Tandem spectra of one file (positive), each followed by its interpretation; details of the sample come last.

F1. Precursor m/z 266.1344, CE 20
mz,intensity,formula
58.0636,3,
59.0722,2,
60.0799,31,C3H10N+
85.0270,100,C4H5O2+
86.0298,5,
105.0313,14,C7H5O+
123.0442,5,C7H7O2+
207.0622,31,C11H11O4+ loss of C3H9N
208.0665,4,
266.1345,20,precursor
Result: The ion is C14H20NO4+. Confidence 0.99. RT 6.4 min.

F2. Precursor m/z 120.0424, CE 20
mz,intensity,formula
41.0380,7,
51.0211,4,C4H3+ loss of C3H3NO
53.0005,8,C3HO+ loss of C4H5N
54.0074,7,
65.0375,100,C5H5+ loss of C2HNO
92.0482,4,
92.0560,6,
Result: The ion is C7H6NO+. Confidence 0.98. RT 6.0 min.

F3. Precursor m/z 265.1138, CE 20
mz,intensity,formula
56.0484,3,
83.0591,11,C4H7N2+
84.0433,47,C4H6NO+
85.0474,2,
91.0528,31,C7H7+ benzyl/tropylium
92.0556,2,
101.0687,4,
129.0642,12,C5H9N2O2+
130.0478,100,C5H8NO3+
131.0519,6,
136.0737,27,C8H10NO+
137.0773,2,
147.0746,18,C5H11N2O3+
Result: Phenylacetylglutamine, NC(=O)CCC(NC(=O)Cc1ccccc1)C(=O)O; C13H16N2O4, [M+H]+. No standard was run. Confidence 0.91. RT 6.9 min.
Possible structures for C13H16N2O4 [M+H]+ (probability): Phenylacetylglutamine, NC(=O)CCC(NC(=O)Cc1ccccc1)C(=O)O, p=91% | something else, p=9%

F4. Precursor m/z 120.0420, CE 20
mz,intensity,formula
40.0173,5,C2H2N+ loss of C5H4O
40.0251,5,
53.0011,3,
57.9424,5,
65.0376,100,C5H5+ loss of C2HNO
66.0335,5,C4H4N+ loss of C3H2O
92.0515,8,
120.0419,3,precursor
Result: The ion is C7H6NO+. Confidence 0.98. RT 6.0 min.

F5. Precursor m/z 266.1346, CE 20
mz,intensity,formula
44.0492,2,
45.0335,3,
45.0562,2,
57.0338,4,
58.0647,2,
60.0799,47,C3H10N+
85.0268,100,C4H5O2+
86.0311,2,
105.0315,13,C7H5O+
123.0413,7,
144.0776,2,
144.0984,6,
207.0612,26,
266.1344,21,precursor
Result: The ion is C14H20NO4+. Confidence 0.99. RT 6.4 min.

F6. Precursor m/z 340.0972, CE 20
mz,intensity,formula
43.0176,7,C2H3O+
55.0156,10,
86.0951,6,C5H12N+
88.0179,6,
110.0334,8,
117.0629,4,
122.0585,14,C7H8NO+
132.0424,5,C8H6NO+
134.0250,27,
136.0745,6,C8H10NO+
141.0163,5,C6H5O4+
146.0575,9,
147.0622,3,
163.0555,5,
164.0680,100,C9H10NO2+
165.0736,8,
167.0537,6,C5H11O6+
275.9981,4,
Result: Likely formula C15H17NO8 ([M+H]+, ion C15H18NO8+). Likely class: Organooxygen compounds. Confidence 0.94. RT 6.1 min.
Possible structures for C15H17NO8 [M+H]+ (probability): O=C1CCc2cc(OC3OC(C(=O)O)C(O)C(O)C3O)ccc2N1, p=18% | C=CC(=O)Nc1ccc(OC2OC(C(=O)O)C(O)C(O)C2O)cc1, p=6% | O=C1CCc2ccc(OC3OC(C(=O)O)C(O)C(O)C3O)cc2N1 (in silico), p=3% | something else, p=73%

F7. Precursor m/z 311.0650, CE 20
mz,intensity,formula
42.0336,8,C2H4N+
43.0171,11,C2H3O+
56.0491,5,C3H6N+
84.0429,5,C4H6NO+
85.0276,6,C4H5O2+
124.0201,10,C6H6NS+
136.0360,7,
148.0371,8,C8H6NO2+
149.0576,5,C9H9O2+
152.0140,20,
162.0201,11,C5H8NO3S+
173.0437,5,C7H9O5+
178.0292,7,
180.0087,100,
181.0118,8,
182.0037,9,
206.0251,18,C10H8NO2S+
207.0282,5,
Result: Likely formula C13H14N2O5S ([M+H]+, ion C13H15N2O5S+). Likely class: Carboxylic acids and derivatives. Confidence 0.94. RT 6.3 min.

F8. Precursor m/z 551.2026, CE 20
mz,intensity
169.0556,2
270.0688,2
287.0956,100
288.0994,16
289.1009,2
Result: The ion is C26H32N4NaO8+. Confidence 0.99. RT 6.9 min.

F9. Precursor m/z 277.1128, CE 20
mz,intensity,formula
44.0503,23,C2H6N+
51.0211,18,
55.0541,73,C4H7+
61.0391,23,
81.0434,20,
116.1055,17,C6H14NO+
117.0631,18,
120.0769,20,C6H11NNa+
121.0274,20,C7H5O2+
128.0681,100,
133.0636,18,
142.0563,19,
189.0961,67,
231.1104,19,C11H16N2NaO2+ loss of CH2O2
231.1369,20,
232.1269,20,
235.1130,17,
277.1125,21,precursor
Result: The ion is C12H18N2NaO4+. Another ion of the same compound would help confirm this. Confidence 0.95. RT 6.1 min.

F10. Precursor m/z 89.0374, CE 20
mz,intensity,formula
50.0137,4,
51.9924,8,
54.0085,6,
61.0058,22,
62.0145,43,
63.0217,100,C5H3+ loss of C2H2
64.0247,7,
89.0367,18,precursor
Result: Ion formula probably C7H5+. Confidence 0.66. RT 6.5 min.

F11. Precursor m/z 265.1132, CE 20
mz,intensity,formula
41.0375,74,C3H5+
42.0331,75,C2H4N+
44.0488,89,C2H6N+
53.0378,81,C4H5+
61.0392,85,
84.0432,48,
89.0361,54,
91.0524,83,
103.0498,48,
115.0527,50,
116.0483,58,
117.0551,65,C5H9O3+
151.1091,51,
161.1038,48,C8H14N2Na+
164.0337,100,C8H6NO3+
174.1241,67,C10H17NNa+ loss of CHNO4
219.0585,49,
247.1046,61,C11H16N2NaO3+ loss of H2O
Result: Likely formula C11H18N2O4 ([M+Na]+, ion C11H18N2NaO4+). Likely class: Carboxylic acids and derivatives. Another ion of the same compound would help confirm this. Confidence 0.92. RT 6.7 min.

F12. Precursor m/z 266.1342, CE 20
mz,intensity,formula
45.0330,7,C2H5O+
45.0563,3,
57.0327,5,C3H5O+
60.0798,43,C3H10N+
85.0271,100,C4H5O2+
86.0309,7,
105.0312,15,C7H5O+
123.0424,3,
129.0757,3,
144.0990,5,
207.0630,28,C11H11O4+ loss of C3H9N
266.1354,18,precursor
Result: The ion is C14H20NO4+. Confidence 0.99. RT 6.4 min.

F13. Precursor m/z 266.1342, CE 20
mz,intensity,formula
41.0373,6,C3H5+
43.0174,7,C2H3O+
45.0325,5,C2H5O+
45.0565,3,
53.0374,19,C4H5+
55.0531,5,C4H7+
56.0492,5,C3H6N+
57.0324,14,C3H5O+
60.0793,32,C3H10N+
61.0823,4,
77.0373,10,C6H5+
85.0270,100,C4H5O2+
86.0307,8,
105.0306,13,
178.0844,4,C10H12NO2+ loss of C4H8O2
207.0620,23,C11H11O4+ loss of C3H9N
208.0646,4,
266.1351,18,precursor
Result: The ion is C14H20NO4+. Confidence 0.99. RT 6.4 min.

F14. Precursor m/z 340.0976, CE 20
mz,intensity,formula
43.0534,4,C3H7+
44.0489,5,C2H6N+
45.0329,6,C2H5O+
55.0171,8,C3H3O+
70.0633,4,
73.0273,3,
85.0280,3,
88.0200,6,
110.0578,6,C6H8NO+
122.0587,9,C7H8NO+
123.0606,4,
128.0472,4,
134.0251,16,
146.0575,7,C9H8NO+
147.0615,3,
164.0679,100,C9H10NO2+
165.0720,14,
167.0555,7,C5H11O6+
Result: Likely formula C15H17NO8 ([M+H]+, ion C15H18NO8+). Likely class: Organooxygen compounds. Confidence 0.95. RT 6.1 min.
Possible structures for C15H17NO8 [M+H]+ (probability): O=C1CCc2cc(OC3OC(C(=O)O)C(O)C(O)C3O)ccc2N1, p=18% | C=CC(=O)Nc1ccc(OC2OC(C(=O)O)C(O)C(O)C2O)cc1, p=6% | O=C1CCc2ccc(OC3OC(C(=O)O)C(O)C(O)C3O)cc2N1 (in silico), p=3% | something else, p=73%

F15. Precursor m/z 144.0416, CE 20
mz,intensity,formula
41.0390,19,
50.0159,18,
51.0229,44,C4H3+ loss of C5H3NO
53.0379,39,
61.0077,21,
62.0137,17,
63.0227,92,C5H3+ loss of C4H3NO
64.0158,3,
76.0173,16,
77.0364,16,C6H5+ loss of C3HNO
89.0371,90,C7H5+ loss of C2HNO
90.0017,7,
91.0537,21,
99.0086,14,
115.0543,15,
116.0476,100,C8H6N+ loss of CO
117.0524,28,
144.0423,39,precursor
Result: The ion is C9H6NO+. Confidence 1.00. RT 6.6 min.

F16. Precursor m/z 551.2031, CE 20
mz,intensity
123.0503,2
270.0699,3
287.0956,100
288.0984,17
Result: The ion is C26H32N4NaO8+. Likely class: Carboxylic acids and derivatives. Confidence 0.99. RT 6.9 min.

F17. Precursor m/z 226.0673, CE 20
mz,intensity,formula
41.0378,12,C3H5+
51.0224,9,C4H3+
52.0301,10,
53.0378,12,C4H5+
53.9971,3,
55.0172,4,
55.0520,2,
57.0332,3,
59.0117,5,C2H3O2+
65.0366,6,C5H5+
67.0524,3,
77.0377,3,
86.0954,3,
108.0179,10,
123.0428,9,C7H7O2+
151.0369,100,C8H7O3+ loss of C2H5NO2
151.1079,2,
152.0402,11,
Result: The ion is C10H12NO5+. Confidence 0.99. RT 6.2 min.

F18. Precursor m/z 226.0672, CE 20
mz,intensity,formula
41.0378,51,C3H5+
42.0326,4,C2H4N+
45.0324,4,C2H5O+
52.0298,27,
53.0387,10,C4H5+
55.0170,26,C3H3O+
65.0380,23,C5H5+
67.0540,19,C5H7+
68.0489,6,C4H6N+
77.0388,5,C6H5+
78.0409,5,
80.0230,6,
86.0496,6,
95.0479,6,C6H7O+
108.0190,18,
123.0404,12,
151.0363,100,C8H7O3+ loss of C2H5NO2
152.0406,11,
Result: The ion is C10H12NO5+. Confidence 0.99. RT 6.2 min.

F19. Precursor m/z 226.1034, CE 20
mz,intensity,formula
41.0500,31,
42.0407,33,
45.0326,82,C2H5O+
61.0098,74,
65.0382,35,C5H5+
68.0493,100,C4H6N+
69.0684,38,C5H9+
71.0479,75,C4H7O+
84.0422,35,C4H6NO+
85.0650,50,C5H9O+
87.0983,36,
93.0320,45,C6H5O+
97.0617,33,
98.0619,38,
121.0239,41,
121.0710,32,
124.1123,35,C8H14N+
207.1099,33,
Result: The ion is C11H16NO4+. Another ion of the same compound would help confirm this. Confidence 0.92. RT 6.8 min.

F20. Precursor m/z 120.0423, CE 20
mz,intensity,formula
51.0232,4,C4H3+ loss of C3H3NO
53.0013,4,C3HO+ loss of C4H5N
53.0378,4,
59.0484,5,
65.0374,100,C5H5+ loss of C2HNO
66.0323,4,C4H4N+ loss of C3H2O
92.0509,7,C6H6N+ loss of CO
120.0423,3,precursor
Result: The ion is C7H6NO+. Confidence 0.98. RT 6.0 min.

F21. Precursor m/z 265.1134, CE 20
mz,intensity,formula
43.0174,100,C2H3O+
59.0484,55,C3H7O+
61.0375,42,
62.0579,45,C2H8NO+
64.0296,44,
67.0565,52,
76.0200,41,
80.0478,45,
83.0473,49,
84.0449,39,C4H6NO+
91.0533,80,
97.0605,43,C4H10NaO+
114.0424,40,
117.0559,38,
136.0849,38,
220.0957,53,C10H15NNaO3+ loss of CH3NO
231.1085,41,
246.0729,40,
Result: Likely formula C11H18N2O4 ([M+Na]+, ion C11H18N2NaO4+). Likely class: Carboxylic acids and derivatives. Another ion of the same compound would help confirm this. Confidence 0.92. RT 6.7 min.

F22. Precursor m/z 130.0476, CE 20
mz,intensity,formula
41.0269,9,
41.0389,50,C3H5+ loss of C2H3NO3
44.0488,16,C2H6N+ loss of C3H2O3
45.0320,18,C2H5O+ loss of C3H3NO2
51.0239,35,C4H3+ loss of CH5NO3
53.0380,9,C4H5+ loss of CH3NO3
55.0167,15,C3H3O+ loss of C2H5NO2
56.0483,100,C3H6N+ loss of C2H2O3
58.9758,4,
67.0926,4,
69.0324,22,C4H5O+ loss of CH3NO2
70.0548,4,
77.0679,4,
83.0583,17,
84.0424,55,C4H6NO+ loss of CH2O2
103.0529,4,
104.0489,14,
128.0444,8,
Result: The ion is C5H8NO3+. Possibly formed in the source. Confidence 1.00. RT 6.8 min.

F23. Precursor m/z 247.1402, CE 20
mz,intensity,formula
44.0492,4,
45.0565,3,
60.0798,100,C3H10N+ protonated trimethylamine
61.0824,5,
91.0542,2,
115.0517,15,C9H7+
116.0568,3,
117.0555,10,
117.0690,2,
118.0631,27,C8H8N+
142.0630,3,
143.0708,12,
144.0788,11,C10H10N+
146.0578,39,C9H8NO+
147.0614,4,
170.0585,3,
188.0680,52,C11H10NO2+ loss of C3H9N
189.0710,6,
Result: Hypaphorine, C[N+](C)(C)C(Cc1c[nH]c2ccccc12)C(=O)O; C14H19N2O2, [M]+. No standard was run. Confidence 0.90. RT 6.5 min.
Possible structures for C14H19N2O2 [M]+ (probability): Hypaphorine, C[N+](C)(C)C(Cc1c[nH]c2ccccc12)C(=O)O, p=90% | something else, p=10%

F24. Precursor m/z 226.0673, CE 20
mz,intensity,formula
43.0174,3,
108.0193,6,
123.0418,13,C7H7O2+
151.0368,100,C8H7O3+ loss of C2H5NO2
152.0403,12,
Result: The ion is C10H12NO5+. Likely class: Carboxylic acids and derivatives. Confidence 0.99. RT 6.2 min.

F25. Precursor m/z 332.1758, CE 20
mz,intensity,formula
44.0487,17,C2H6N+
45.0332,20,C2H5O+
54.0326,18,C3H4N+
55.0165,16,C3H3O+
55.0534,60,C4H7+
57.0336,10,C3H5O+
72.0798,72,C4H10N+
73.0833,14,
82.0293,12,C4H4NO+
85.0254,13,
136.0378,15,C7H6NO2+
141.0096,68,
141.1001,11,C7H13N2O+
169.0042,65,
187.1061,100,C8H15N2O3+
188.1100,17,
201.0301,47,
215.0994,13,C9H15N2O4+
Result: Likely formula C14H25N3O6 ([M+H]+, ion C14H26N3O6+). Confidence 0.91. RT 6.0 min.

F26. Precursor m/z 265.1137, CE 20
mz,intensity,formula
56.0485,2,
83.0589,5,C4H7N2+
84.0430,32,C4H6NO+
91.0522,18,C7H7+ benzyl/tropylium
129.0637,6,C5H9N2O2+
130.0475,100,C5H8NO3+
131.0514,8,
131.0658,2,
136.0733,18,C8H10NO+
147.0744,10,C5H11N2O3+
175.0835,2,
176.0872,2,
Result: Phenylacetylglutamine, NC(=O)CCC(NC(=O)Cc1ccccc1)C(=O)O; C13H16N2O4, [M+H]+. No standard was run. Confidence 0.90. RT 6.9 min.
Possible structures for C13H16N2O4 [M+H]+ (probability): Phenylacetylglutamine, NC(=O)CCC(NC(=O)Cc1ccccc1)C(=O)O, p=90% | something else, p=10%

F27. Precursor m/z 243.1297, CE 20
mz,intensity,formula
41.0378,36,C3H5+
43.0533,6,C3H7+
44.0490,4,C2H6N+
56.0484,13,C3H6N+
69.0684,100,C5H9+
70.0633,6,C4H8N+
72.0791,4,
83.0586,9,C4H7N2+
84.0426,39,C4H6NO+
86.0960,6,C5H12N+
101.0686,4,C4H9N2O+
109.0253,4,
114.0885,6,
129.0630,15,
130.0471,96,
131.0504,8,
147.0730,34,
226.1012,6,
Result: Likely formula C11H18N2O4 ([M+H]+, ion C11H19N2O4+). Likely class: Carboxylic acids and derivatives. Confidence 0.98. RT 6.8 min.

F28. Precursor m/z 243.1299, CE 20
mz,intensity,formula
41.0381,70,C3H5+
43.0542,6,C3H7+
55.0531,5,C4H7+
56.0482,18,C3H6N+
69.0688,100,C5H9+
70.0644,5,C4H8N+
79.0412,5,
84.0428,36,C4H6NO+
85.0465,5,
86.0951,8,C5H12N+
97.0638,4,
114.0885,6,
129.0636,9,C5H9N2O2+
130.0474,84,C5H8NO3+
147.0735,18,
148.0771,6,
168.0998,5,C9H14NO2+ loss of C2H5NO2
226.1040,6,C11H16NO4+ loss of NH3
Result: Likely formula C11H18N2O4 ([M+H]+, ion C11H19N2O4+). Likely class: Carboxylic acids and derivatives. Confidence 0.98. RT 6.8 min.

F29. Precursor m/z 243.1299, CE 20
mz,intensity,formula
41.0380,89,C3H5+
42.0082,5,
44.0488,5,C2H6N+
53.0020,6,C3HO+
53.0383,10,C4H5+
55.0174,5,C3H3O+
56.0487,29,C3H6N+
58.0644,5,C3H8N+
69.0689,100,C5H9+
71.0845,5,C5H11+
84.0433,29,C4H6NO+
86.0951,18,C5H12N+
129.0638,14,C5H9N2O2+
130.0481,73,C5H8NO3+
141.0636,5,C6H9N2O2+
147.0751,14,C5H11N2O3+ loss of C6H8O
197.1252,5,C10H17N2O2+ loss of CH2O2
243.1284,7,
Result: Likely formula C11H18N2O4 ([M+H]+, ion C11H19N2O4+). Confidence 0.97. RT 6.8 min.

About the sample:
Source: Homo sapiens
Instrument: Bruker TIMS tof MS
Study design: Evaluates filter aided sample preparation (FASP) as a way to isolate both protein and metabolite fractions from one urine sample. Metabolite profiles of FASP filtrate and FASP residue (concentrate) are compared with untreated raw urine by LC-MS.
Extract: untreated raw urine
Material: urine
This injection: sample source: Urine; factor: Metabolite peak Area; chromatography: Reversed phase; Bruker Intensity Solo 1.8 C18-2 (2.1 × 100 mm 1.8 μm 90 Å)
Study: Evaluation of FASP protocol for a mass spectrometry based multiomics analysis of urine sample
